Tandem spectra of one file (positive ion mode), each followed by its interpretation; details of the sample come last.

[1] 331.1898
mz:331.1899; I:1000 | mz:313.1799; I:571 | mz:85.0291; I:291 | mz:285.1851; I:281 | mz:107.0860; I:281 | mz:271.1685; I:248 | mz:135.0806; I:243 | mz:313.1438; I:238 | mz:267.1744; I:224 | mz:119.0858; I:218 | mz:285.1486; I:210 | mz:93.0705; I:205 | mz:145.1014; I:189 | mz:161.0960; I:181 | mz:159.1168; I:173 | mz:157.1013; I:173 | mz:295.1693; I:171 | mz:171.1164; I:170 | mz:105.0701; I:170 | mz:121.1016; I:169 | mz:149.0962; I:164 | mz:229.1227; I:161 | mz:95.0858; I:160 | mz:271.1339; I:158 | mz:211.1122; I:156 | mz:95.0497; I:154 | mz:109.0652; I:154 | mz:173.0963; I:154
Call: The ion is C20H27O4+. Confidence 1.00. RT = 8.4 min.
Peak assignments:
331.1899 precursor
313.1799 C20H25O3+ (loss of H2O)
295.1693 C20H23O2+ (loss of 2 H2O)
285.1851 C19H25O2+ (loss of CH2O2)
285.1486 C18H21O3+ (loss of C2H6O)
271.1339 C17H19O3+ (loss of C3H8O)
267.1744 C19H23O+ (loss of CH2O2 + H2O)
229.1227 C15H17O2+ (loss of C5H10O2)
211.1122 C15H15O+ (loss of C5H12O3)
173.0963 C12H13O+ (loss of C8H14O3)
171.1164 C13H15+ (loss of C7H12O4)
161.0960 C11H13O+ (loss of C9H14O3)
157.1013 C12H13+ (loss of C8H14O4)
149.0962 C10H13O+ (loss of C10H14O3)
135.0806 C9H11O+ (loss of C11H16O3)
121.1016 C9H13+
119.0858 C9H11+
109.0652 C7H9O+
107.0860 C8H11+
105.0701 C8H9+
95.0858 C7H11+
95.0497 C6H7O+
93.0705 C7H9+
85.0291 C4H5O2+

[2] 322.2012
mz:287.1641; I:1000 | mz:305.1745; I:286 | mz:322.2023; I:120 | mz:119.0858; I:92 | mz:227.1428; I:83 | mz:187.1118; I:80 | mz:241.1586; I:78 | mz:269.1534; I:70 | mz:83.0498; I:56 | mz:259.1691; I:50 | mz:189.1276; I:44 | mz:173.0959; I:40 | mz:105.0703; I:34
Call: Level 3: related to the [M+NH4]+ ion of Psilostachyin B, C=C1C(=O)OC2C1CCC(C)=C1CCC(=O)OC12C, with +C3H6 (+42.0470 Da). Likely C18H24O4, observed as [M+NH4]+. The link is tentative. RT = 8.5 min.
Peak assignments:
322.2023 precursor
287.1641 C18H23O3+ (loss of H2O + NH3)
259.1691 C17H23O2+ (loss of CH5NO2)
241.1586 C17H21O+ (loss of CH7NO3)
227.1428 C16H19O+ (loss of C2H9NO3)
189.1276 C13H17O+ (loss of C5H11NO3)
187.1118 C13H15O+ (loss of C5H13NO3)
119.0858 C9H11+
105.0703 C8H9+

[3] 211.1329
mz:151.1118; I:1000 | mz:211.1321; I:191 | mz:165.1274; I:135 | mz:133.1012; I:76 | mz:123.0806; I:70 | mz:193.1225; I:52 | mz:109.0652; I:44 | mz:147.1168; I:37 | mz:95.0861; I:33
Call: C12H19O3+; most likely C12H18O3 as [M+H]+. No structure assigned. Confidence 0.92. RT = 8.7 min.
Chance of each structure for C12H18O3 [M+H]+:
Jasmonic acid, CCC=CCC1C(=O)CCC1CC(=O)O (0.21)
CCCc1oc(CCC(=O)O)c(C)c1C (in silico) (0.09)
other (0.70)
Peak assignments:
211.1321 precursor
193.1225 C12H17O2+ (loss of H2O)
165.1274 C11H17O+ (loss of CH2O2)
151.1118 C10H15O+ (loss of C2H4O2)
123.0806 C8H11O+ (loss of C4H8O2)
109.0652 C7H9O+ (loss of C5H10O2)

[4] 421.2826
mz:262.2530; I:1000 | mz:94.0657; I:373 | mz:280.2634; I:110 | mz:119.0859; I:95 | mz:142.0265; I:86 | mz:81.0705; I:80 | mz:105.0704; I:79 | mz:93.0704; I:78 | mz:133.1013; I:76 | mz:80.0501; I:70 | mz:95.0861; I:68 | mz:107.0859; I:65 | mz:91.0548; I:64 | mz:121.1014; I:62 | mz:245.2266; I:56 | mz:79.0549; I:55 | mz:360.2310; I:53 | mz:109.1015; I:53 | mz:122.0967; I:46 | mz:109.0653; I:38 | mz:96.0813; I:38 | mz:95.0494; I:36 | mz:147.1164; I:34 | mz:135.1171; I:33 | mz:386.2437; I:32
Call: C20H42N2O5P+; most likely C20H41N2O5P as [M+H]+. No structure assigned. Class: Organic phosphoric acids and derivatives. Confidence 0.97. RT = 8.7 min.
Chance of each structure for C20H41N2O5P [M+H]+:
CCCCCCCCCC=CCCC=CC(O)C(N)COP(=O)(O)OCCN (in silico) (0.16)
other (0.84)
Peak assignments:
360.2310 C18H35NO4P+ (loss of C2H7NO)
280.2634 C18H34NO+ (loss of C2H8NO4P)
262.2530 C18H32N+ (loss of C2H10NO5P)
245.2266 C18H29+ (loss of C2H13N2O5P)
142.0265 C2H9NO4P+
122.0967 C8H12N+
121.1014 C9H13+
119.0859 C9H11+
109.1015 C8H13+
107.0859 C8H11+
105.0704 C8H9+
95.0861 C7H11+
94.0657 C6H8N+
93.0704 C7H9+
91.0548 C7H7+
81.0705 C6H9+
80.0501 C5H6N+
79.0549 C6H7+

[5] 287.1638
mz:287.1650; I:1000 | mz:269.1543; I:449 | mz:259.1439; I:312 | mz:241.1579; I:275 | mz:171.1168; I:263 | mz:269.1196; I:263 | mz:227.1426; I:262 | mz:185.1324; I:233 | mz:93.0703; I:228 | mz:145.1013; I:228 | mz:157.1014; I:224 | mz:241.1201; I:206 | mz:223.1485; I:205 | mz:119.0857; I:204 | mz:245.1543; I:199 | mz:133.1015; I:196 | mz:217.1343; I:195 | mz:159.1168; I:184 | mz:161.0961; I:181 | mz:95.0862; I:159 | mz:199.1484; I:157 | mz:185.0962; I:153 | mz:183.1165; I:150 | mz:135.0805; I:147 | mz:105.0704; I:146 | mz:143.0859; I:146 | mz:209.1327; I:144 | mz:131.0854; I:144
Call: The ion is C18H23O3+. Confidence 1.00. RT = 8.4 min.
Peak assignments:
287.1650 precursor
269.1543 C18H21O2+ (loss of H2O)
245.1543 C16H21O2+ (loss of C2H2O)
223.1485 C17H19+ (loss of CH2O2 + H2O)
209.1327 C16H17+ (loss of C2H6O3)
199.1484 C15H19+ (loss of C3H4O3)
185.1324 C14H17+ (loss of C4H6O3)
185.0962 C13H13O+ (loss of C5H10O2)
183.1165 C14H15+ (loss of C4H8O3)
171.1168 C13H15+ (loss of C5H8O3)
161.0961 C11H13O+ (loss of C7H10O2)
157.1014 C12H13+ (loss of C6H10O3)
143.0859 C11H11+ (loss of C7H12O3)
135.0805 C9H11O+ (loss of C9H12O2)
131.0854 C10H11+ (loss of C8H12O3)
119.0857 C9H11+ (loss of C9H12O3)
105.0704 C8H9+ (loss of C10H14O3)
95.0862 C7H11+ (loss of C11H12O3)
93.0703 C7H9+ (loss of C11H14O3)

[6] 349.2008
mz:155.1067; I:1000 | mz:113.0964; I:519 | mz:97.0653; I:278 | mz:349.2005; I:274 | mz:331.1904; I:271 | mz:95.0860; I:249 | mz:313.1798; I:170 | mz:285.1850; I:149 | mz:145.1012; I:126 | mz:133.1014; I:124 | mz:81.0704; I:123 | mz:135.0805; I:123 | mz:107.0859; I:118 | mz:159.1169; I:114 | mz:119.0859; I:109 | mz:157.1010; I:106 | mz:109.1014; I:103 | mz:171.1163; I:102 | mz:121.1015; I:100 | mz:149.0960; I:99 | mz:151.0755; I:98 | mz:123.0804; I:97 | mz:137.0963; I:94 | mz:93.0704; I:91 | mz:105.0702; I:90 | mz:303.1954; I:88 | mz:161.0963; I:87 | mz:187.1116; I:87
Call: The ion is C20H29O5+. Confidence 1.00. RT = 8.7 min.
Peak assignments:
349.2005 precursor
331.1904 C20H27O4+ (loss of H2O)
313.1798 C20H25O3+ (loss of 2 H2O)
303.1954 C19H27O3+ (loss of CH2O2)
285.1850 C19H25O2+ (loss of CH2O2 + H2O)
187.1116 C13H15O+ (loss of C7H14O4)
161.0963 C11H13O+ (loss of C9H16O4)
157.1010 C12H13+ (loss of C8H16O5)
155.1067 C9H15O2+ (loss of C11H14O3)
151.0755 C9H11O2+ (loss of C11H18O3)
149.0960 C10H13O+
137.0963 C9H13O+
135.0805 C9H11O+
123.0804 C8H11O+
121.1015 C9H13+
119.0859 C9H11+
113.0964 C7H13O+
109.1014 C8H13+
107.0859 C8H11+
105.0702 C8H9+
97.0653 C6H9O+
95.0860 C7H11+
93.0704 C7H9+
81.0704 C6H9+

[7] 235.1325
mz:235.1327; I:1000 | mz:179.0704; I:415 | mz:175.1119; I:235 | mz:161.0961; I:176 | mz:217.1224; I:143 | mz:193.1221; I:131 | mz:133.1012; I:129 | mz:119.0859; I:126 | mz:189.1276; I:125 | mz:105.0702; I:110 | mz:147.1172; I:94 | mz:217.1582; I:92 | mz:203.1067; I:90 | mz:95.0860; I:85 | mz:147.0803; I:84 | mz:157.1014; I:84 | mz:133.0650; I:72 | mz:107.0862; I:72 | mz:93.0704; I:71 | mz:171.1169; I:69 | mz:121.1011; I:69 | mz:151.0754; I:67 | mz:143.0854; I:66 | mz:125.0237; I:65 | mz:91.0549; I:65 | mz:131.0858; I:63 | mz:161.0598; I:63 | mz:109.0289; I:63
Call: C14H19O3+; most likely C14H18O3 as [M+H]+. No structure assigned. Confidence 0.72. RT = 8.4 min.
Peak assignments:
235.1327 precursor
217.1224 C14H17O2+ (loss of H2O)
203.1067 C13H15O2+ (loss of CH4O)
193.1221 C12H17O2+ (loss of C2H2O)
189.1276 C13H17O+ (loss of CH2O2)
179.0704 C10H11O3+ (loss of C4H8)
175.1119 C12H15O+ (loss of C2H4O2)
171.1169 C13H15+ (loss of CH2O2 + H2O)
161.0961 C11H13O+ (loss of C3H6O2)
161.0598 C10H9O2+ (loss of C4H10O)
157.1014 C12H13+ (loss of C2H6O3)
151.0754 C9H11O2+ (loss of C5H8O)
147.1172 C11H15+ (loss of C3H4O3)
147.0803 C10H11O+ (loss of C4H8O2)
143.0854 C11H11+ (loss of C3H8O3)
133.0650 C9H9O+ (loss of C5H10O2)
131.0858 C10H11+ (loss of C4H8O3)
125.0237 C6H5O3+ (loss of C8H14)
121.1011 C9H13+ (loss of C5H6O3)
119.0859 C9H11+ (loss of C5H8O3)
109.0289 C6H5O2+ (loss of C8H14O)
107.0862 C8H11+ (loss of C6H8O3)
105.0702 C8H9+ (loss of C6H10O3)
95.0860 C7H11+ (loss of C7H8O3)
93.0704 C7H9+ (loss of C7H10O3)
91.0549 C7H7+ (loss of C7H12O3)

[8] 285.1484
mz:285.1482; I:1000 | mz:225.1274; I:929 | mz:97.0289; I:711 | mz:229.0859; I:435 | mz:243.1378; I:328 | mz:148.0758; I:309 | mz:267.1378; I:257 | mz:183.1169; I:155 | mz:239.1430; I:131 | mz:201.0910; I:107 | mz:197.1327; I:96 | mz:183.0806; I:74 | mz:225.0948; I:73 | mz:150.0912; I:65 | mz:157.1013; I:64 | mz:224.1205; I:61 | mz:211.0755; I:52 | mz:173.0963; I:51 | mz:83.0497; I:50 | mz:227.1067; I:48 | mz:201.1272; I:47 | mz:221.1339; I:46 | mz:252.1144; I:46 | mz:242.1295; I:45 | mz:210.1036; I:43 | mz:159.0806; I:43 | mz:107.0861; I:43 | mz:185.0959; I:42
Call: The ion is C18H21O3+. Confidence 1.00. RT = 8.5 min.
Peak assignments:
285.1482 precursor
267.1378 C18H19O2+ (loss of H2O)
243.1378 C16H19O2+ (loss of C2H2O)
239.1430 C17H19O+ (loss of CH2O2)
229.0859 C14H13O3+ (loss of C4H8)
227.1067 C15H15O2+ (loss of C3H6O)
225.1274 C16H17O+ (loss of C2H4O2)
221.1339 C17H17+ (loss of CH2O2 + H2O)
211.0755 C14H11O2+ (loss of C4H10O)
201.1272 C14H17O+ (loss of C4H4O2)
201.0910 C13H13O2+ (loss of C5H8O)
197.1327 C15H17+ (loss of C3H4O3)
185.0959 C13H13O+ (loss of C5H8O2)
183.1169 C14H15+ (loss of C4H6O3)
183.0806 C13H11O+ (loss of C5H10O2)
173.0963 C12H13O+ (loss of C6H8O2)
159.0806 C11H11O+ (loss of C7H10O2)
157.1013 C12H13+ (loss of C6H8O3)
107.0861 C8H11+ (loss of C10H10O3)
97.0289 C5H5O2+ (loss of C13H16O)
83.0497 C5H7O+

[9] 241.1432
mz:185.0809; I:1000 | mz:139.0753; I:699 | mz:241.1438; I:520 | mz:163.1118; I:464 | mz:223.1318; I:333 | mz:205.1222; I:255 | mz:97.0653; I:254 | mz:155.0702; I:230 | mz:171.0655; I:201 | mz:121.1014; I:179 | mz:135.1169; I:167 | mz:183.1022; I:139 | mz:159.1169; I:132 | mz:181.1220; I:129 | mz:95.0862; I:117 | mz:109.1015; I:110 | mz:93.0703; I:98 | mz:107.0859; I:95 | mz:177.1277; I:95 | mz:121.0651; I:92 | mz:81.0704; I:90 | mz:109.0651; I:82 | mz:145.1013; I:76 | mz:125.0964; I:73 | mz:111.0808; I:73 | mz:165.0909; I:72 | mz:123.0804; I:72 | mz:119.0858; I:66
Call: C13H21O4+; most likely C13H20O4 as [M+H]+. No structure assigned. Confidence 0.90. RT = 8.6 min.
Peak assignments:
241.1438 precursor
205.1222 C13H17O2+ (loss of 2 H2O)
185.0809 C9H13O4+ (loss of C4H8)
183.1022 C10H15O3+ (loss of C3H6O)
181.1220 C11H17O2+ (loss of C2H4O2)
177.1277 C12H17O+ (loss of CH2O2 + H2O)
171.0655 C8H11O4+ (loss of C5H10)
165.0909 C10H13O2+ (loss of C3H8O2)
163.1118 C11H15O+ (loss of C2H6O3)
155.0702 C8H11O3+ (loss of C5H10O)
139.0753 C8H11O2+ (loss of C5H10O2)
135.1169 C10H15+ (loss of C3H6O4)
125.0964 C8H13O+ (loss of C5H8O3)
123.0804 C8H11O+ (loss of C5H10O3)
121.1014 C9H13+ (loss of C4H8O4)
121.0651 C8H9O+ (loss of C5H12O3)
119.0858 C9H11+ (loss of C4H10O4)
111.0808 C7H11O+ (loss of C6H10O3)
109.1015 C8H13+ (loss of C5H8O4)
109.0651 C7H9O+ (loss of C6H12O3)
107.0859 C8H11+ (loss of C5H10O4)
97.0653 C6H9O+ (loss of C7H12O3)
95.0862 C7H11+ (loss of C6H10O4)
93.0703 C7H9+ (loss of C6H12O4)
81.0704 C6H9+ (loss of C7H12O4)

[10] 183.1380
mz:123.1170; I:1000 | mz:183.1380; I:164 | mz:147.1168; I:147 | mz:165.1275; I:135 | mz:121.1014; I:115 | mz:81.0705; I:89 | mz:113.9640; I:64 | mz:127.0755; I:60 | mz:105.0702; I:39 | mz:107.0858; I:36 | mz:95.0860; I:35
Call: The ion is C11H19O2+. Confidence 1.00. RT = 8.5 min.
Peak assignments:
183.1380 precursor
165.1275 C11H17O+ (loss of H2O)
147.1168 C11H15+ (loss of 2 H2O)
127.0755 C7H11O2+ (loss of C4H8)
123.1170 C9H15+ (loss of C2H4O2)
121.1014 C9H13+ (loss of C2H6O2)
81.0705 C6H9+ (loss of C5H10O2)

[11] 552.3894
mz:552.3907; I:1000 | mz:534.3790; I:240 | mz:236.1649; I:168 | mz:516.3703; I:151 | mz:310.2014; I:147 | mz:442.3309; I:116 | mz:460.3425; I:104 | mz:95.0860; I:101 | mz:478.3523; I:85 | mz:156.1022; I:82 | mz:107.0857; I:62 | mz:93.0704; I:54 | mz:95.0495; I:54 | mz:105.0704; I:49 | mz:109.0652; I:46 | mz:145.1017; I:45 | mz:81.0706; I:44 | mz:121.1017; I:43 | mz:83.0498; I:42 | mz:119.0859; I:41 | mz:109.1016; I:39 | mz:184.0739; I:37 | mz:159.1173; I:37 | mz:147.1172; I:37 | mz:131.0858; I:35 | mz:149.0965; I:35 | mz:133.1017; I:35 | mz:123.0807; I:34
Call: The ion is C31H54NO7+. Confidence 0.99. RT = 8.4 min.
Peak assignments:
552.3907 precursor
534.3790 C31H52NO6+ (loss of H2O)
516.3703 C31H50NO5+ (loss of 2 H2O)
460.3425 C28H46NO4+ (loss of C3H8O3)
310.2014 C17H28NO4+
236.1649 C14H22NO2+
184.0739 C9H12O4+•
156.1022 C8H14NO2+
149.0965 C10H13O+
147.1172 C11H15+
131.0858 C10H11+
123.0807 C8H11O+
121.1017 C9H13+
119.0859 C9H11+
109.1016 C8H13+
109.0652 C7H9O+
107.0857 C8H11+
105.0704 C8H9+
95.0860 C7H11+
95.0495 C6H7O+
93.0704 C7H9+
83.0498 C5H7O+
81.0706 C6H9+

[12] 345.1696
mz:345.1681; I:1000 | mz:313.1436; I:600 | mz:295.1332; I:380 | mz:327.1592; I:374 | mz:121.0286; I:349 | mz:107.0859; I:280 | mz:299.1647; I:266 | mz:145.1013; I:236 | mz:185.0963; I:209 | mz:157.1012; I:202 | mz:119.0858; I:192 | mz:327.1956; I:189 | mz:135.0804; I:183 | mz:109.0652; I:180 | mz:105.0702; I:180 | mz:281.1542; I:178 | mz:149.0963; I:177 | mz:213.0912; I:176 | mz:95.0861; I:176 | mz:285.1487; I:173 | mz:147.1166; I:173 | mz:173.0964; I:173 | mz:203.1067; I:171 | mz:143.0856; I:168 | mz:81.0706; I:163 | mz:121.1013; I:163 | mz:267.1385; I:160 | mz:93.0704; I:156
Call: Unassigned. RT = 8.4 min

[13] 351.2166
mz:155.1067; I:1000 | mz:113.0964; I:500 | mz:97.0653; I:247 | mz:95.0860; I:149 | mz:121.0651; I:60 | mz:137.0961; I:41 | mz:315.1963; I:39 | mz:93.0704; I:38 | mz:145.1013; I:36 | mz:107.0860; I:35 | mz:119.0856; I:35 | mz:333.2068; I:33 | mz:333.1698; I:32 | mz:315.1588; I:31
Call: The ion is C20H31O5+. Confidence 0.99. RT = 8.5 min.
Peak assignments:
155.1067 C9H15O2+ (loss of C11H16O3)
137.0961 C9H13O+
121.0651 C8H9O+
113.0964 C7H13O+
97.0653 C6H9O+
95.0860 C7H11+

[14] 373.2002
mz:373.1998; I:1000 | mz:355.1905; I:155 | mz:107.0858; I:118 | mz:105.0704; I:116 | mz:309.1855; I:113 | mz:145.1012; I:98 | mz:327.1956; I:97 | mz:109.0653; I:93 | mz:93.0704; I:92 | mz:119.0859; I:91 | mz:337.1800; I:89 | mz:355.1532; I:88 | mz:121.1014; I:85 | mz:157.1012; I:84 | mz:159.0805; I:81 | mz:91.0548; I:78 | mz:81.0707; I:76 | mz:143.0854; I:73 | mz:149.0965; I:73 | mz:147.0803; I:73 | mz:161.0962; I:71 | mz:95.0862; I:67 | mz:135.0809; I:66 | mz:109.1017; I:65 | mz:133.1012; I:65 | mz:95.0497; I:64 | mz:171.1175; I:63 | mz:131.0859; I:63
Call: Not annotated. RT = 8.5 min

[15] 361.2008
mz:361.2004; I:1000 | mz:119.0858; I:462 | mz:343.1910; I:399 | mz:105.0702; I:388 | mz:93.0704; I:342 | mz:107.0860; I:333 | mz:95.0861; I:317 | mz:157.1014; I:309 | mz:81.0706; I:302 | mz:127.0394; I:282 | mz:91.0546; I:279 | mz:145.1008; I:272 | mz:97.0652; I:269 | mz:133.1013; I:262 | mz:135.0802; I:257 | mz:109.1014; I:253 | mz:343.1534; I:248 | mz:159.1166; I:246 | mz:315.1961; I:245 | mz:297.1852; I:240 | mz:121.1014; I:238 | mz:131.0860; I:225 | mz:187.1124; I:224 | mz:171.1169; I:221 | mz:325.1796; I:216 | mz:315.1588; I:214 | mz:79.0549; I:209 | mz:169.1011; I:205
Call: The ion is C21H29O5+. Confidence 1.00. RT = 8.5 min.
Chance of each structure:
Aldosterone, CC12CCC(=O)C=C1CCC1C2C(O)CC2(C=O)C(C(=O)CO)CCC12 as [M+H]+ (0.10)
COC1=CC(C)C2CC3OC(O)CC4C(C)=C(O)C(O)C(C2(C)C1=O)C34C as [M+H-H2O]+ (0.03)
other (0.87)
Peak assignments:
361.2004 precursor
343.1910 C21H27O4+ (loss of H2O)
315.1961 C20H27O3+ (loss of CH2O2)
297.1852 C20H25O2+ (loss of CH2O2 + H2O)
187.1124 C13H15O+ (loss of C8H14O4)
171.1169 C13H15+ (loss of C8H14O5)
169.1011 C13H13+ (loss of C8H16O5)
157.1014 C12H13+
135.0802 C9H11O+
131.0860 C10H11+
127.0394 C6H7O3+
121.1014 C9H13+
119.0858 C9H11+
109.1014 C8H13+
107.0860 C8H11+
105.0702 C8H9+
97.0652 C6H9O+
95.0861 C7H11+
93.0704 C7H9+
91.0546 C7H7+
81.0706 C6H9+
79.0549 C6H7+

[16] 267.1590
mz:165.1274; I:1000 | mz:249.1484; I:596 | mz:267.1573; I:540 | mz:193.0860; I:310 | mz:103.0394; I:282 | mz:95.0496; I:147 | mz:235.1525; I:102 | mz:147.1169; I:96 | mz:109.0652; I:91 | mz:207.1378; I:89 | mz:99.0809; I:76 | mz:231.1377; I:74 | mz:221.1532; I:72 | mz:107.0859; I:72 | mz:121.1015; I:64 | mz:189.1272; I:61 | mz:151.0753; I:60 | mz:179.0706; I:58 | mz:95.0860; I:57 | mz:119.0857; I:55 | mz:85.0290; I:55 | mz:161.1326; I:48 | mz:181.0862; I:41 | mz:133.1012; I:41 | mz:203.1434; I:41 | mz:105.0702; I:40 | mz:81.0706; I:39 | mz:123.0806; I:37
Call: No annotation. RT = 8.5 min

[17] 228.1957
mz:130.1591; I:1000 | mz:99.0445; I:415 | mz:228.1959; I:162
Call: C13H26NO2+; most likely C13H25NO2 as [M+H]+. No structure assigned. Confidence 0.90. RT = 8.7 min.
Chance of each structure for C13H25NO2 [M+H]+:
N-octyl-4-oxopentanamide, CCCCCCCCNC(=O)CCC(C)=O (0.35)
other (0.65)
Peak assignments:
228.1959 precursor
130.1591 C8H20N+ (loss of C5H6O2)
99.0445 C5H7O2+ (loss of C8H19N)

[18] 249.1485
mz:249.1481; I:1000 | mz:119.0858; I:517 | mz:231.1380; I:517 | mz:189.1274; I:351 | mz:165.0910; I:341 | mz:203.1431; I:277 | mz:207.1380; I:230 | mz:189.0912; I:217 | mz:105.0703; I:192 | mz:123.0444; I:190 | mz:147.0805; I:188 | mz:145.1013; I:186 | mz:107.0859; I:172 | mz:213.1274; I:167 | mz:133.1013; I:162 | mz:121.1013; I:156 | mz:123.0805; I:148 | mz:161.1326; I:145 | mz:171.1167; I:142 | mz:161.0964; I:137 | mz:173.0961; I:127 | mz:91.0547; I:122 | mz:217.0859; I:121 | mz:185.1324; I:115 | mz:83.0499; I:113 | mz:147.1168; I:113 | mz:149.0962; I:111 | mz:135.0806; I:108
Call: The ion is C15H21O3+. Class: Prenol lipids. Confidence 1.00. RT = 8.5 min.
Peak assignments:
249.1481 precursor
231.1380 C15H19O2+ (loss of H2O)
213.1274 C15H17O+ (loss of 2 H2O)
207.1380 C13H19O2+ (loss of C2H2O)
203.1431 C14H19O+ (loss of CH2O2)
189.1274 C13H17O+ (loss of C2H4O2)
189.0912 C12H13O2+ (loss of C3H8O)
185.1324 C14H17+ (loss of CH2O2 + H2O)
173.0961 C12H13O+ (loss of C3H8O2)
171.1167 C13H15+ (loss of C2H6O3)
165.0910 C10H13O2+ (loss of C5H8O)
161.1326 C12H17+ (loss of C3H4O3)
161.0964 C11H13O+ (loss of C4H8O2)
149.0962 C10H13O+ (loss of C5H8O2)
147.1168 C11H15+ (loss of C4H6O3)
147.0805 C10H11O+ (loss of C5H10O2)
135.0806 C9H11O+ (loss of C6H10O2)
123.0805 C8H11O+ (loss of C7H10O2)
123.0444 C7H7O2+ (loss of C8H14O)
121.1013 C9H13+ (loss of C6H8O3)
119.0858 C9H11+ (loss of C6H10O3)
107.0859 C8H11+ (loss of C7H10O3)
105.0703 C8H9+ (loss of C7H12O3)
91.0547 C7H7+ (loss of C8H14O3)
83.0499 C5H7O+ (loss of C10H14O2)

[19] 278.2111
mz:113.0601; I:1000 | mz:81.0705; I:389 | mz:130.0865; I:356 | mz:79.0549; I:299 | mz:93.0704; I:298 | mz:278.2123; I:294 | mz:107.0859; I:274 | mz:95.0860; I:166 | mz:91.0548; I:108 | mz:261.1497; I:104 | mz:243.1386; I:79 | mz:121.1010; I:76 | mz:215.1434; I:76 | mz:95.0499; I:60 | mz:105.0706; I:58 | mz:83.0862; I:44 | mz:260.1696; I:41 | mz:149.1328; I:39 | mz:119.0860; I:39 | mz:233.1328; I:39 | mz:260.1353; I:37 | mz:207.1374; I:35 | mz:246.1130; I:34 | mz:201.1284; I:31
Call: The ion is C17H28NO2+. Confidence 0.99. RT = 8.4 min.
Peak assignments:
278.2123 precursor
215.1434 C15H19O+ (loss of C2H9NO)
130.0865 C6H12NO2+ (loss of C11H16)
121.1010 C9H13+ (loss of C8H15NO2)
113.0601 C6H9O2+ (loss of C11H19N)
107.0859 C8H11+ (loss of C9H17NO2)
105.0706 C8H9+ (loss of C9H19NO2)
95.0860 C7H11+ (loss of C10H17NO2)
95.0499 C6H7O+ (loss of C11H21NO)
93.0704 C7H9+ (loss of C10H19NO2)
91.0548 C7H7+ (loss of C10H21NO2)
83.0862 C6H11+ (loss of C11H17NO2)
81.0705 C6H9+ (loss of C11H19NO2)
79.0549 C6H7+ (loss of C11H21NO2)

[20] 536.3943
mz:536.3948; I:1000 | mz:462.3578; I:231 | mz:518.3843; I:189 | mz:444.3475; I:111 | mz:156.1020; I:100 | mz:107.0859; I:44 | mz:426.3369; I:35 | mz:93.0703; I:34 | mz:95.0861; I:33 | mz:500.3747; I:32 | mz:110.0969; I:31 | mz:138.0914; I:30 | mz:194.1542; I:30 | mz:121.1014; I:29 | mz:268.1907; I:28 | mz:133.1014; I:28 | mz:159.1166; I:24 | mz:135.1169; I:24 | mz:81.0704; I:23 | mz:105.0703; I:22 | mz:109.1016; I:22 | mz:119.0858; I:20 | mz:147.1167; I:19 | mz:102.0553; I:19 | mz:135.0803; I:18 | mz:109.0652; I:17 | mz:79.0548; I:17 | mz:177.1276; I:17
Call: The ion is C31H54NO6+. Confidence 1.00. RT = 8.7 min.
Peak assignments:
536.3948 precursor
518.3843 C31H52NO5+ (loss of H2O)
500.3747 C31H50NO4+ (loss of 2 H2O)
462.3578 C28H48NO4+ (loss of C3H6O2)
444.3475 C28H46NO3+ (loss of C3H8O3)
426.3369 C28H44NO2+ (loss of C3H10O4)
268.1907 C15H26NO3+
194.1542 C12H20NO+
177.1276 C12H17O+
156.1020 C8H14NO2+
147.1167 C11H15+
138.0914 C8H12NO+
135.1169 C10H15+
135.0803 C9H11O+
121.1014 C9H13+
119.0858 C9H11+
110.0969 C7H12N+
109.1016 C8H13+
109.0652 C7H9O+
107.0859 C8H11+
105.0703 C8H9+
102.0553 C4H8NO2+
95.0861 C7H11+
93.0703 C7H9+
81.0704 C6H9+
79.0548 C6H7+

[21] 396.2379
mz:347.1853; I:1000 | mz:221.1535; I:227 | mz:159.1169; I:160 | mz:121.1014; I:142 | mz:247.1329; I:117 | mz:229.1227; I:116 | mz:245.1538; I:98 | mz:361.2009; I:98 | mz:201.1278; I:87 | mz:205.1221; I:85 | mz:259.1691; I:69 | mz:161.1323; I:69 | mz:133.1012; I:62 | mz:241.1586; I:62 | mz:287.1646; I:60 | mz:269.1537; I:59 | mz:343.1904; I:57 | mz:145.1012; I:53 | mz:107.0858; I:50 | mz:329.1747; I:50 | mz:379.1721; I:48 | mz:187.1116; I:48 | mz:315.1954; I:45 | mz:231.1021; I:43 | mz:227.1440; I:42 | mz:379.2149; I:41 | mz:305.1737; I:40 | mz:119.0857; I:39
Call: C21H34NO6+; most likely C21H30O6 as [M+NH4]+. No structure assigned. Confidence 0.98. RT = 8.6 min.
Peak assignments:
361.2009 C21H29O5+ (loss of H2O + NH3)
347.1853 C20H27O5+ (loss of CH7NO)
343.1904 C21H27O4+ (loss of 2 H2O + NH3)
329.1747 C20H25O4+ (loss of CH9NO2)
315.1954 C20H27O3+ (loss of CH7NO3)
287.1646 C18H23O3+ (loss of C3H11NO3)
269.1537 C18H21O2+ (loss of C3H13NO4)
259.1691 C17H23O2+ (loss of C4H11NO4)
247.1329 C15H19O3+ (loss of C6H15NO3)
245.1538 C16H21O2+ (loss of C5H13NO4)
221.1535 C14H21O2+ (loss of C7H13NO4)
205.1221 C13H17O2+ (loss of C8H17NO4)
201.1278 C14H17O+ (loss of C7H17NO5)
187.1116 C13H15O+
161.1323 C12H17+
121.1014 C9H13+
107.0858 C8H11+

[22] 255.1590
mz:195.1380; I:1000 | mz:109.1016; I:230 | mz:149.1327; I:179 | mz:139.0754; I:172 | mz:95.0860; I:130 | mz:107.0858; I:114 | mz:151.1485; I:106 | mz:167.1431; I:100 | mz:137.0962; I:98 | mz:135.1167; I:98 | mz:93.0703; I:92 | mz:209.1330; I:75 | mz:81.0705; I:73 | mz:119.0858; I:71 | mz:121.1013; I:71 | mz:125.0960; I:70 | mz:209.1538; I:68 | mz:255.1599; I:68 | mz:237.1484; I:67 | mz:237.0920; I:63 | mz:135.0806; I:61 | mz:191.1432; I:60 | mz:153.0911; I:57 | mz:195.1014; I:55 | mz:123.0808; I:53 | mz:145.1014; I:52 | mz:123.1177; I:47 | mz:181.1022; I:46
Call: The ion is C14H23O4+. Confidence 0.99. RT = 8.4 min.
Peak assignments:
255.1599 precursor
237.1484 C14H21O3+ (loss of H2O)
209.1538 C13H21O2+ (loss of CH2O2)
195.1380 C12H19O2+ (loss of C2H4O2)
195.1014 C11H15O3+ (loss of C3H8O)
191.1432 C13H19O+ (loss of CH2O2 + H2O)
167.1431 C11H19O+ (loss of C3H4O3)
153.0911 C9H13O2+ (loss of C5H10O2)
151.1485 C11H19+ (loss of C3H4O4)
149.1327 C11H17+ (loss of C3H6O4)
139.0754 C8H11O2+ (loss of C6H12O2)
137.0962 C9H13O+ (loss of C5H10O3)
135.1167 C10H15+ (loss of C4H8O4)
135.0806 C9H11O+ (loss of C5H12O3)
125.0960 C8H13O+ (loss of C6H10O3)
123.1177 C9H15+ (loss of C5H8O4)
123.0808 C8H11O+ (loss of C6H12O3)
121.1013 C9H13+ (loss of C5H10O4)
119.0858 C9H11+ (loss of C5H12O4)
109.1016 C8H13+ (loss of C6H10O4)
107.0858 C8H11+ (loss of C6H12O4)
95.0860 C7H11+ (loss of C7H12O4)
93.0703 C7H9+ (loss of C7H14O4)
81.0705 C6H9+ (loss of C8H14O4)

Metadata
Source given for the study: environmental samples
Instrument: Q Exactive
Preparation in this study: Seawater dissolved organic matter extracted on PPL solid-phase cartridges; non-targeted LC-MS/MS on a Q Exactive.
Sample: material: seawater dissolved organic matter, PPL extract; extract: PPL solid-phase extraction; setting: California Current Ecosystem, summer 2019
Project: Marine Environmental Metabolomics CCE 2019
